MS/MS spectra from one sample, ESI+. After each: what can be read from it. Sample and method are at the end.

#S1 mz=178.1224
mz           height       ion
58.0656      19           C3H8N+
59.0735      2
91.0542      13           C7H7+
119.0492     48           C8H7O+
120.0524     1
133.1014     1
147.0438     2
161.0597     1
178.1226     100          C11H16NO+ (precursor)
ID: The ion is C11H16NO+. Retention 199 s.
Candidates for C11H16NO [M]+, with the chance of each: (2-formylphenyl)methyl-trimethylazanium, C[N+](C)(C)Cc1ccccc1C=O 0.16; trimethyl(phenacyl)azanium, C[N+](C)(C)CC(=O)c1ccccc1 0.09; (3-formylphenyl)methyl-trimethylazanium, C[N+](C)(C)Cc1cccc(C=O)c1 0.06; something else 0.69

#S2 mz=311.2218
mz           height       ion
67.0546      32           C5H7+
69.0339      32           C4H5O+
71.0495      60           C4H7O+
81.0700      47           C6H9+
85.0649      35           C5H9O+
93.0699      55           C7H9+
95.0855      57           C7H11+
99.0441      63           C5H7O2+
99.0805      57           C6H11O+
105.0700     36           C8H9+
107.0855     77           C8H11+
109.0649     35           C7H9O+
109.1013     55           C8H13+
119.0856     42           C9H11+
121.1013     38
123.0805     95
125.0961     100
127.0752     38           C7H11O2+
127.1117     81           C8H15O+
133.1012     45
135.0803     30           C9H11O+
137.0962     42           C9H13O+
143.1066     36           C8H15O2+
145.1011     36           C11H13+
147.1172     39           C11H15+
149.0963     43           C10H13O+
151.1118     43           C10H15O+
155.1067     61           C9H15O2+
159.1170     31           C12H15+
165.1273     48           C11H17O+
175.1481     37           C13H19+
189.1272     57
193.1587     33           C13H21O+
275.2000     76           C18H27O2+
292.2261     67
293.2110     46           C18H29O3+
ID: The ion is C18H31O4+. Retention 193 s.

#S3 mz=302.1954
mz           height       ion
55.0547      6            C4H7+
71.0495      9            C4H7O+
81.0701      12           C6H9+
85.0649      40           C5H9O+
93.0699      10           C7H9+
95.0493      6            C6H7O+
95.0855      11           C7H11+
97.0648      9            C6H9O+
99.0440      100          C5H7O2+
99.0804      9            C6H11O+
101.0597     7            C5H9O2+
102.0549     7
103.0754     25           C5H11O2+
105.0699     7            C8H9+
107.0855     15           C8H11+
109.0648     8            C7H9O+
109.1009     10           C8H13+
111.0804     6            C7H11O+
119.0854     10           C9H11+
121.0647     6            C8H9O+
121.1013     8
123.0804     6
125.0961     7
127.0752     6            C7H11O2+
133.1014     7
137.0599     8            C8H9O2+
145.0859     92           C7H13O3+
147.1169     22           C11H15+
161.1327     7            C12H17+
179.1429     6            C12H19O+
189.1269     12           C13H17O+
207.1380     43           C13H19O2+
249.1843     7
267.1591     9            C15H23O4+
267.1952     8
283.1695     11
ID: C15H28NO5+; most likely C15H24O5 as [M+NH4]+. No structure assigned. Retention 205 s.

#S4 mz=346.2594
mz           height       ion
71.0494      18           C4H7O+
81.0701      11           C6H9+
85.0649      15           C5H9O+
93.0699      16           C7H9+
95.0855      13           C7H11+
99.0441      20           C5H7O2+
99.0805      17           C6H11O+
105.0699     21           C8H9+
107.0855     37           C8H11+
109.1012     28           C8H13+
119.0855     12           C9H11+
121.1013     9
123.0805     23
125.0961     42
127.0754     13           C7H11O2+
127.1117     51           C8H15O+
133.1012     16
137.0961     9            C9H13O+
141.0910     8            C8H13O2+
147.1168     10           C11H15+
149.0961     14           C10H13O+
151.1118     21           C10H15O+
155.1066     40           C9H15O2+
165.1275     17           C11H17O+
169.1224     19           C10H17O2+
171.1164     9            C13H15+
175.1481     32           C13H19+
189.1274     23           C13H17O+
193.1586     69
207.1377     10
211.1693     97           C13H23O2+
257.1895     13           C18H25O+
275.2001     42           C18H27O2+
283.0849     12
293.2103     60           C18H29O3+
311.2208     100          C18H31O4+
ID: C18H36NO5+; most likely C18H32O5 as [M+NH4]+. No structure assigned. Retention 202 s.

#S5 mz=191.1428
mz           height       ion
69.0702      2
81.0700      3
91.0541      4
93.0700      4            C7H9+
95.0856      3
105.0699     12           C8H9+
105.9629     3
107.0855     4
119.0855     6            C9H11+
121.1013     5
128.0192     3
130.0654     3
131.0855     25           C10H11+
133.1012     100
134.1043     4
135.0801     3
139.9823     3
145.1012     12           C11H13+
147.1165     4
149.0963     4
149.1323     5            C11H17+
158.1092     6
167.9770     6
173.0960     2
173.1325     30           C13H17+
191.1425     7            C13H19O+ (precursor)
ID: The ion is C13H19O+. Retention 197 s.

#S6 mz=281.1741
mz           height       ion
69.0338      11           C4H5O+
71.0494      35           C4H7O+
81.0701      11           C6H9+
93.0699      8            C7H9+
95.0855      10           C7H11+
99.0442      11           C5H7O2+
99.0805      9            C6H11O+
105.0701     8            C8H9+
107.0491     7            C7H7O+
107.0857     8            C8H11+
109.0648     8            C7H9O+
109.1012     10           C8H13+
119.0855     7            C9H11+
121.0650     7            C8H9O+
121.1012     7
123.0805     10
127.1117     100          C8H15O+
131.0855     12           C10H11+
133.1012     13
135.0803     14           C9H11O+
137.0961     10           C9H13O+
149.0959     8            C10H13O+
151.1119     13           C10H15O+
155.1066     47           C9H15O2+
157.1018     7
159.0806     22
165.0910     9            C10H13O2+
173.0963     9
175.1125     7            C12H15O+
177.0909     48           C11H13O2+
183.1022     7            C10H15O3+
195.1016     24           C11H15O3+
245.1535     37           C16H21O2+
263.1649     24           C16H23O3+
263.2114     30
281.1721     27           C16H25O4+ (precursor)
ID: The ion is C16H25O4+. Retention 202 s.

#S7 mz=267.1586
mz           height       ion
71.0494      19           C4H7O+
81.0701      41           C6H9+
85.0649      33           C5H9O+
93.0699      34           C7H9+
95.0856      40           C7H11+
97.0648      26           C6H9O+
99.0440      52           C5H7O2+
101.0596     28           C5H9O2+
105.0698     26           C8H9+
107.0854     37           C8H11+
109.0648     34           C7H9O+
109.1012     23           C8H13+
111.0803     25           C7H11O+
119.0854     32           C9H11+
121.1011     44
123.0804     35
125.0597     22           C7H9O2+
127.0754     23           C7H11O2+
127.1115     21           C8H15O+
133.1013     19
135.0804     36           C9H11O+
137.0959     20           C9H13O+
145.1010     27           C11H13+
147.1172     19           C11H15+
149.0959     21           C10H13O+
163.1119     20           C11H15O+
165.0909     23           C10H13O2+
171.1169     24           C13H15+
183.1018     32           C10H15O3+
189.1273     26           C13H17O+
191.1066     34           C12H15O2+
209.1172     52           C12H17O3+
231.1379     29           C15H19O2+
249.1479     61           C15H21O3+
249.1973     41
267.1574     100          C15H23O4+ (precursor)
ID: The ion is C15H23O4+. Retention 198 s.

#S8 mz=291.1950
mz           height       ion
71.0495      62           C4H7O+
81.0701      37           C6H9+
85.0649      39           C5H9O+
93.0699      40           C7H9+
95.0492      17           C6H7O+
95.0856      38           C7H11+
99.0440      49           C5H7O2+
99.0804      29           C6H11O+
105.0699     77           C8H9+
107.0855     100          C8H11+
109.0648     19           C7H9O+
109.1013     34           C8H13+
119.0855     39           C9H11+
121.1012     25
123.0805     73
123.1169     19           C9H15+
125.0961     65
127.1118     93           C8H15O+
131.0857     16           C10H11+
132.0807     36
133.1012     37
135.0806     25           C9H11O+
135.1167     31           C10H15+
145.1012     22           C11H13+
147.1171     28           C11H15+
149.0962     40           C10H13O+
151.1118     28           C10H15O+
155.1066     49           C9H15O2+
165.1273     26           C11H17O+
171.1169     20           C13H15+
175.1483     55           C13H19+
178.0862     21
189.1273     63           C13H17O+
193.1588     69           C13H21O+
211.1689     30           C13H23O2+
275.2007     39
ID: The ion is C18H27O3+. Retention 200 s.

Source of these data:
Sample origin: Homo sapiens
Mass spectrometer: Q Exactive
Extract: ethanol-water (9:1)
Method: C18 positive ESI, Q Exactive
Clinical group: healthy
Material: anal region
Study: Amerindians UrbanizationGradient
Accession: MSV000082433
